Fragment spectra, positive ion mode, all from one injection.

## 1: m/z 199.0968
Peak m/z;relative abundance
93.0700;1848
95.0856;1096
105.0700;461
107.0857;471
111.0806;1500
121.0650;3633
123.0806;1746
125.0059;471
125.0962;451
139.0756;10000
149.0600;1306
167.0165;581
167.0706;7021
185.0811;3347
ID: Likely formula C10H14O4 ([M+H]+, ion C10H15O4+). (p = 0.95). Elutes at 314 s.

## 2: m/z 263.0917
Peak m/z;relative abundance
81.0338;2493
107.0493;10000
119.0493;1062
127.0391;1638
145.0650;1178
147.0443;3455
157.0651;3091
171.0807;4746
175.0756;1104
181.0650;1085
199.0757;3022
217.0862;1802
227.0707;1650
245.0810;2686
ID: The ion is C14H15O5+. (p = 1.00). Elutes at 325 s.

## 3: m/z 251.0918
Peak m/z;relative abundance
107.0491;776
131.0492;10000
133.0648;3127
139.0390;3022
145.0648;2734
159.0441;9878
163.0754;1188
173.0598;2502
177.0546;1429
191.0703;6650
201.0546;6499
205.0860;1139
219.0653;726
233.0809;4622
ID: The ion is C13H15O5+. (p = 1.00). Elutes at 319 s.

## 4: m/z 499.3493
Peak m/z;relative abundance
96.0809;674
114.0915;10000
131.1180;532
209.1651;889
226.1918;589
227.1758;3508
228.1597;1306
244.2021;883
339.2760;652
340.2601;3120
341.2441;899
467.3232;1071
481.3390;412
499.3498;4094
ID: Assigned ions: 340.2601 C18H34N3O3+, 227.1758 C12H23N2O2+, 114.0915 C6H12NO+. Likely formula C25H46N4O6 ([M+H]+, ion C25H47N4O6+). (p = 0.99). Elutes at 298 s.
Structure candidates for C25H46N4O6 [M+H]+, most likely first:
  COC(=O)CCCCC(=O)NCCCCCC(=O)NCCCCCC(=O)NCCCCCC(N)=O (in silico) (0.14)
  something else (0.86)

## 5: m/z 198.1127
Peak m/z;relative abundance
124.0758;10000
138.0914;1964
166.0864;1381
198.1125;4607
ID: Assigned ions: 166.0864 C9H12NO2+, 138.0914 C8H12NO+, 124.0758 C7H10NO+. The ion is C10H16NO3+. (p = 1.00). Elutes at 300 s.

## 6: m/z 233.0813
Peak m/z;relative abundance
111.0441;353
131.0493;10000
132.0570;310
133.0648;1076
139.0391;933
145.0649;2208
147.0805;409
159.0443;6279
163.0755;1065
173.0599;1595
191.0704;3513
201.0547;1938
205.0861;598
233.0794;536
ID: Fragment formulas: 159.0443 C10H7O2+, 131.0493 C9H7O+. The ion is C13H13O4+. (p = 1.00) May be an in-source fragment of scan 3. Elutes at 319 s.

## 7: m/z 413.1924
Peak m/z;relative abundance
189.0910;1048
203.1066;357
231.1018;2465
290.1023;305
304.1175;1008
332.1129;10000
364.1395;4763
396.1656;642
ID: The ion is C19H29N2O8+. (p = 0.96). Elutes at 300 s.

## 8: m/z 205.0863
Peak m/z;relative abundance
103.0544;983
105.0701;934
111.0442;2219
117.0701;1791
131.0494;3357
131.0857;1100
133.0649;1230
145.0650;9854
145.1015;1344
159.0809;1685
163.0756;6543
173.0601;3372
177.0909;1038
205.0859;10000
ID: The ion is C12H13O3+. (p = 0.99). Elutes at 320 s.

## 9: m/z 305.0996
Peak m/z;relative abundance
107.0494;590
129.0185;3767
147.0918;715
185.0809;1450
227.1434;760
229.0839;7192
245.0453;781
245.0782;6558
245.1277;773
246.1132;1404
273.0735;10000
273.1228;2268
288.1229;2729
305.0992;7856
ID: Fragment formulas: 273.0735 C13H14NaO5+, 245.0782 C12H14NaO4+, 229.0839 C12H14NaO3+. Likely formula C14H18O6 ([M+Na]+, ion C14H18NaO6+). (p = 0.95). Elutes at 320 s.

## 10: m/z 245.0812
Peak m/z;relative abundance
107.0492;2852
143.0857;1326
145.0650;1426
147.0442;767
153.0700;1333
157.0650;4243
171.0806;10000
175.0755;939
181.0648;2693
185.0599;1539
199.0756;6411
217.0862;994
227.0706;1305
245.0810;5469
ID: Fragment formulas: 199.0756 C13H11O2+, 171.0806 C12H11O+. The ion is C14H13O4+. (p = 1.00). Elutes at 324 s.

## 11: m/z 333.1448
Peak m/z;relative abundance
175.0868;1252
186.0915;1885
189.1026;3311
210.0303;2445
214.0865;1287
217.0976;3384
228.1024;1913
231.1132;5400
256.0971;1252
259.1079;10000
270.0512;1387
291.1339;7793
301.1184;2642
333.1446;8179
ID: Ion formula probably C17H21N2O5+. (p = 0.84). Elutes at 323 s.

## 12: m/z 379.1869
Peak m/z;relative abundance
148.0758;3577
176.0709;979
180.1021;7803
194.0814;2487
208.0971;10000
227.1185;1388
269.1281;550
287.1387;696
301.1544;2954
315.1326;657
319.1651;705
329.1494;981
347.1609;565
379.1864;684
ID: Main product ions: 208.0971 C11H14NO3+, 180.1021 C10H14NO2+. Likely formula C19H26N2O6 ([M+H]+, ion C19H27N2O6+). (p = 0.95). Elutes at 305 s.

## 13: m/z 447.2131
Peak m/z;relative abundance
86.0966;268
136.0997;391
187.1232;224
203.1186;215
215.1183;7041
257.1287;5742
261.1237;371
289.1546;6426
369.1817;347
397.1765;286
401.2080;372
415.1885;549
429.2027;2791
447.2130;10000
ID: Peaks explained: 429.2027 C23H29N2O6+, 289.1546 C16H21N2O3+, 257.1287 C15H17N2O2+, 215.1183 C13H15N2O+. Likely formula C23H30N2O7 ([M+H]+, ion C23H31N2O7+). (p = 0.89). Elutes at 301 s.

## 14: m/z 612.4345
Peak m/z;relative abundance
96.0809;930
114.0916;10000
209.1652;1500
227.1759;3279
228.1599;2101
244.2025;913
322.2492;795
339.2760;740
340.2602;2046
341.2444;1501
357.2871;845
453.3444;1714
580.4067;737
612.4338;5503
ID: Fragments: 227.1759 C12H23N2O2+, 114.0916 C6H12NO+. Likely formula C31H57N5O7 ([M+H]+, ion C31H58N5O7+). (p = 0.98). Elutes at 316 s.
Structure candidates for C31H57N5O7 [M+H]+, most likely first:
  COC(=O)CCCCC(=O)NCCCCCC(=O)NCCCCCC(=O)NCCCCCC(=O)NCCCCCC(N)=O (in silico) (0.10)
  something else (0.90)

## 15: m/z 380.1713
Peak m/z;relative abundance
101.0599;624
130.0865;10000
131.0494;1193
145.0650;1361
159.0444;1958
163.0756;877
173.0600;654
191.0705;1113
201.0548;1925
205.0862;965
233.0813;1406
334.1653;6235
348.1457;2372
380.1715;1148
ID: The ion is C19H26NO7+. (p = 0.98). Elutes at 317 s.

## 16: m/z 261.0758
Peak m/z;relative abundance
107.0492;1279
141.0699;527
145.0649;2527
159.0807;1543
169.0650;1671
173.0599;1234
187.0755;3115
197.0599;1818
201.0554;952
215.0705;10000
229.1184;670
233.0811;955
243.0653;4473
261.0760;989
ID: The ion is C14H13O5+. (p = 1.00). Elutes at 298 s.

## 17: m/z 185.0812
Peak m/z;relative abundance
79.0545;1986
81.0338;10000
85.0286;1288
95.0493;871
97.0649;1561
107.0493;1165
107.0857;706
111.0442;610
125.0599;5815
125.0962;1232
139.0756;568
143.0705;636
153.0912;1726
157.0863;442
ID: Assigned ions: 125.0599 C7H9O2+, 97.0649 C6H9O+, 81.0338 C5H5O+, 79.0545 C6H7+. The ion is C9H13O4+. (p = 1.00). Elutes at 330 s.

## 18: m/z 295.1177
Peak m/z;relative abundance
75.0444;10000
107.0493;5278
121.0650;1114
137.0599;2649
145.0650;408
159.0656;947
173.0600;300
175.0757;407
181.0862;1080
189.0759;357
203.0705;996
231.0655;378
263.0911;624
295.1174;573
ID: Likely formula C15H18O6 ([M+H]+, ion C15H19O6+). (p = 0.85). Elutes at 311 s.

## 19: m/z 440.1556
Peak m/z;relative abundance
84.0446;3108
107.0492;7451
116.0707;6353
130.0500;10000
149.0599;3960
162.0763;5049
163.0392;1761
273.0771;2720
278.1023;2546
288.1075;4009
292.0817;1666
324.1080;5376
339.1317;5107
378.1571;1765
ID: Peaks explained: 324.1080 C15H18NO7+, 288.1075 C12H18NO7+, 162.0763 C6H12NO4+, 130.0500 C5H8NO3+, 116.0707 C5H10NO2+, 107.0492 C7H7O+. Ion formula probably C20H26NO10+. (p = 0.84). Elutes at 303 s.

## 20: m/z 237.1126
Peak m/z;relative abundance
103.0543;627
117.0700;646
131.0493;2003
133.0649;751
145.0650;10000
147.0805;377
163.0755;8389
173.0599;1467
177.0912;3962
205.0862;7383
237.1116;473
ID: Assigned ions: 205.0862 C12H13O3+, 177.0912 C11H13O2+, 163.0755 C10H11O2+, 145.0650 C10H9O+. The ion is C13H17O4+. (p = 1.00). Elutes at 319 s.

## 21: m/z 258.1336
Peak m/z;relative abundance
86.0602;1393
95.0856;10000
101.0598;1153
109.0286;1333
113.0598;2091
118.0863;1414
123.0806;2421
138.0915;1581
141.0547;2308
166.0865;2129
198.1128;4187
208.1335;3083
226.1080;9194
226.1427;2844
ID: The ion is C12H20NO5+. (p = 1.00). Elutes at 299 s.

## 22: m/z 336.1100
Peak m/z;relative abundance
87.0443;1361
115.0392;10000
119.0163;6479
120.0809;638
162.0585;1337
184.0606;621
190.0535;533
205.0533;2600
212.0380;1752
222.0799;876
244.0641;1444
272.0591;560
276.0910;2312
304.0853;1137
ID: Fragments: 276.0910 C11H18NO5S+, 244.0641 C10H14NO4S+, 205.0533 C8H13O4S+, 119.0163 C4H7O2S+, 115.0392 C5H7O3+, 87.0443 C4H7O2+. Likely formula C13H21NO7S ([M+H]+, ion C13H22NO7S+). (p = 0.99). Elutes at 323 s.
Structure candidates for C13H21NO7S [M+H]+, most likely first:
  COC(=O)CCSCC(NC(=O)CCC(=O)OC)C(=O)OC (in silico) (0.17)
  something else (0.83)

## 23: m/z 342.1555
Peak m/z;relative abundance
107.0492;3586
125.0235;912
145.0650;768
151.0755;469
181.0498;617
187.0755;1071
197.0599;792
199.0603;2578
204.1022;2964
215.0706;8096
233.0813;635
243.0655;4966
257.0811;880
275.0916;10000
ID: Fragment formulas: 275.0916 C15H15O5+, 243.0655 C14H11O4+, 215.0706 C13H11O3+, 204.1022 C12H14NO2+, 199.0603 C9H11O5+, 107.0492 C7H7O+. The ion is C16H24NO7+. (p = 1.00). Elutes at 310 s.

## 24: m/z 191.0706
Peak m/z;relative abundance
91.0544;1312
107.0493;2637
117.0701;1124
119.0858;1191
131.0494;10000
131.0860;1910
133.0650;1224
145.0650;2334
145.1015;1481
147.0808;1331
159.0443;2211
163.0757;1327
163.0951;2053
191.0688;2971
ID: Assigned ions: 131.0494 C9H7O+, 107.0493 C7H7O+. The ion is C11H11O3+. (p = 1.00). Elutes at 321 s.

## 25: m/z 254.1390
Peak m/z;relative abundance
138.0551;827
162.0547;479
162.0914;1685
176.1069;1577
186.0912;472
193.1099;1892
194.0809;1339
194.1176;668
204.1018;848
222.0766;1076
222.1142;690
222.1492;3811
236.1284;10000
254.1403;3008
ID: Likely formula C13H19NO4 ([M+H]+, ion C13H20NO4+). (p = 0.94). Elutes at 315 s.

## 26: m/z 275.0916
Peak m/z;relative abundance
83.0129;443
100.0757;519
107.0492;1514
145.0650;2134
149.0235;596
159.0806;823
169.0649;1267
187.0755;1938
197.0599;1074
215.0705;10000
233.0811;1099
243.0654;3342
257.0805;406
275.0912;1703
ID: Assigned ions: 243.0654 C14H11O4+, 215.0705 C13H11O3+, 187.0755 C12H11O2+, 169.0649 C12H9O+, 145.0650 C10H9O+, 107.0492 C7H7O+. Likely formula C15H14O5 ([M+H]+, ion C15H15O5+). (p = 0.86). Elutes at 322 s.

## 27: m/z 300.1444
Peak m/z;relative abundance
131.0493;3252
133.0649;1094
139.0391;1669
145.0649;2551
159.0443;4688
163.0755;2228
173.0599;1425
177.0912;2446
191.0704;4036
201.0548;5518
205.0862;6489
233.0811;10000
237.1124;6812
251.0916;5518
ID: Likely formula C14H18O6 ([M+NH4]+, ion C14H22NO6+). (p = 0.95). Elutes at 320 s.

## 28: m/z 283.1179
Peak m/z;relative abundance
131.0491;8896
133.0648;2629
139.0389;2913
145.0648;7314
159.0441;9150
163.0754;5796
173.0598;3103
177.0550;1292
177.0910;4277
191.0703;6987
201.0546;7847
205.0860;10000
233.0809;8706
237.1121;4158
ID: Likely formula C14H18O6 ([M+H]+, ion C14H19O6+). (p = 0.91). Elutes at 319 s.

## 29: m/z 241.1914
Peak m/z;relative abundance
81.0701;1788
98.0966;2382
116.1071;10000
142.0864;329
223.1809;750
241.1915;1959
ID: Assigned ions: 223.1809 C13H23N2O+, 116.1071 C6H14NO+, 98.0966 C6H12N+, 81.0701 C6H9+. The ion is C13H25N2O2+. (p = 1.00). Elutes at 320 s.

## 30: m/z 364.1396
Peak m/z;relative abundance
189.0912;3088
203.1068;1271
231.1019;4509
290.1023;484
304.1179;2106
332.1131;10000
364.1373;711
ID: Main product ions: 332.1131 C17H18NO6+, 304.1179 C16H18NO5+, 290.1023 C15H16NO5+, 231.1019 C14H15O3+, 203.1068 C13H15O2+, 189.0912 C12H13O2+. The ion is C18H22NO7+. (p = 0.98). Elutes at 299 s.

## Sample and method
Source given for the study: environmental samples
MS platform: Q Exactive
Setting: coral reef, Moorea
Extract: solid-phase extraction (PPL)
Material: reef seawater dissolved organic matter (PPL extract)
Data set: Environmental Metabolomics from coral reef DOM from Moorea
